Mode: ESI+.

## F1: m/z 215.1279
81.0700|149 [C6H9+], 95.0856|290 [C7H11+], 101.0234|263 [C4H5O3+], 105.0700|335 [C8H9+], 123.0805|1000 [C8H11O+ (loss of C3H8O3)], 131.0859|166 [C10H11+ (loss of CH8O4)], 145.1011|350, 151.0754|706 [C9H11O2+ (loss of C2H8O2)], 157.1013|562, 159.0805|157, 159.1169|325, 173.1324|208, 197.1329|312, 215.1269|218 [C11H19O4+ (precursor)]
Best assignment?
Likely formula C11H18O4 ([M+H]+, ion C11H19O4+). Eluted at 3.5 min.

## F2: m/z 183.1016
81.0700|242 [C6H9+], 93.0699|272 [C7H9+ (loss of C3H6O3)], 95.0492|1000 [C6H7O+ (loss of C4H8O2)], 95.0855|449 [C7H11+ (loss of C3H4O3)], 97.0649|318 [C6H9O+ (loss of C4H6O2)], 99.0441|629 [C5H7O2+ (loss of C5H8O)], 119.0856|309 [C9H11+ (loss of CH2O2 + H2O)], 123.0441|648 [C7H7O2+ (loss of C3H8O)], 123.0804|980 [C8H11O+ (loss of C2H4O2)], 125.0597|493 [C7H9O2+ (loss of C3H6O)], 137.0961|415 [C9H13O+ (loss of CH2O2)], 147.0803|354 [C10H11O+ (loss of 2 H2O)], 165.0910|871 [C10H13O2+ (loss of H2O)], 183.1015|563 [C10H15O3+ (precursor)]
Identity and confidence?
Composition C10H15O3+; not identified further. Eluted at 3.5 min.

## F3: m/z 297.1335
131.0855|35, 137.0960|52 [C9H13O+], 149.0961|225 [C10H13O+], 159.1168|328 [C12H15+], 169.0859|26, 169.1010|53 [C13H13+], 187.1116|155 [C13H15O+], 205.1223|238 [C13H17O2+ (loss of C2H4O4)], 215.1067|69 [C14H15O2+ (loss of CH6O4)], 233.1172|774 [C14H17O3+ (loss of CH2O2 + H2O)], 251.1277|156 [C14H19O4+ (loss of CH2O2)], 261.1121|53 [C15H17O4+ (loss of 2 H2O)], 279.1227|1000 [C15H19O5+ (loss of H2O)], 297.1335|99 [C15H21O6+ (precursor)]
What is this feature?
Composition C15H21O6+; not identified further. Eluted at 3.6 min.

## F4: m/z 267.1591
81.0700|242 [C6H9+], 133.1011|74 [C10H13+], 147.1168|82 [C11H15+], 157.1013|203 [C12H13+], 159.1170|240 [C12H15+], 175.1118|316 [C12H15O+ (loss of C3H8O3)], 185.0962|143 [C13H13O+ (loss of C2H10O3)], 203.1066|1000 [C13H15O2+ (loss of C2H8O2)], 205.1225|84 [C13H17O2+ (loss of C2H6O2)], 209.1176|81 [C12H17O3+ (loss of C3H6O)], 221.1174|445 [C13H17O3+ (loss of C2H6O)], 231.1018|367, 249.1123|611, 267.1575|300 [C15H23O4+ (precursor)]
What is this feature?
Composition C15H23O4+; not identified further. Eluted at 3.5 min.

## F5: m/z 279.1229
97.0284|50, 131.0855|54 [C10H11+], 137.0960|92, 143.0339|44, 145.0647|33, 149.0961|417 [C10H13O+], 159.1168|499 [C12H15+], 169.1011|66 [C13H13+], 187.1116|242 [C13H15O+ (loss of C2H4O4)], 205.1223|295 [C13H17O2+ (loss of C2H2O3)], 215.1067|93 [C14H15O2+ (loss of CH2O2 + H2O)], 233.1173|803 [C14H17O3+ (loss of CH2O2)], 261.1120|47 [C15H17O4+ (loss of H2O)], 279.1227|1000 [C15H19O5+ (precursor)]
What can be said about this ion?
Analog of 8,9-epoxy-14-oxo-germacra-1,10E,4,5Z,7,11-trienolide (C=C1C(=O)OC2C=C(C)CCC=C(C=O)C3OC3C12); mass difference +18.0106, +H2O. Ion formula C15H19O5+. The link is tentative. Possibly an in-source product of F3. Eluted at 3.6 min.

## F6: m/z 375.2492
81.0700|148 [C6H9+], 88.0394|199 [C3H6NO2+], 91.0754|186 [C4H11O2+], 95.0856|117 [C7H11+], 106.0498|116 [C3H8NO3+], 118.0498|533 [C4H8NO3+], 137.1324|1000 [C10H17+], 180.1382|603 [C11H18NO+], 198.1486|211 [C11H20NO2+], 241.1547|113 [C12H21N2O3+], 242.1750|579 [C13H24NO3+], 259.2016|463 [C13H27N2O3+], 285.1809|261 [C14H25N2O4+ (loss of C4H10O2)], 313.2118|130 [C16H29N2O4+ (loss of C2H6O2)]
Which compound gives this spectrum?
Likely formula C18H34N2O6 ([M+H]+, ion C18H35N2O6+). Eluted at 3.7 min.

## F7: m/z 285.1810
81.0700|214 [C6H9+], 88.0394|240 [C3H6NO2+], 95.0855|185 [C7H11+], 106.0499|169 [C3H8NO3+], 118.0498|701 [C4H8NO3+], 123.1168|137 [C9H15+], 135.1167|88 [C10H15+], 136.0603|26, 137.1324|583 [C10H17+], 152.1433|50 [C10H18N+], 180.1382|1000 [C11H18NO+], 223.1439|51 [C12H19N2O2+ (loss of C2H6O2)], 242.1750|229 [C13H24NO3+ (loss of HNCO)], 285.1814|169 [C14H25N2O4+ (precursor)]
Best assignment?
Composition C14H25N2O4+; not identified further. Eluted at 3.6 min.

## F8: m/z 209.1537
93.0699|665 [C7H9+], 99.0440|616 [C5H7O2+], 107.0854|715 [C8H11+], 109.0648|490 [C7H9O+], 121.0647|535 [C8H9O+ (loss of C5H12O)], 121.1012|508 [C9H13+ (loss of C4H8O2)], 123.0804|775 [C8H11O+ (loss of C5H10O)], 133.1010|668 [C10H13+ (loss of C3H8O2)], 149.0597|747, 149.0962|492 [C10H13O+ (loss of C3H8O)], 149.1324|514 [C11H17+ (loss of C2H4O2)], 151.1116|1000 [C10H15O+ (loss of C3H6O)], 191.1432|552 [C13H19O+ (loss of H2O)], 209.1536|828 [C13H21O2+ (precursor)]
Identity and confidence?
Composition C13H21O2+; not identified further. Eluted at 3.6 min.

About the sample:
Source given for the study: Homo sapiens
Mass spectrometer: Q Exactive
Material: surface swab
Extract: ethanol
Setting: house
Project: Homechem LCMS data
Tags: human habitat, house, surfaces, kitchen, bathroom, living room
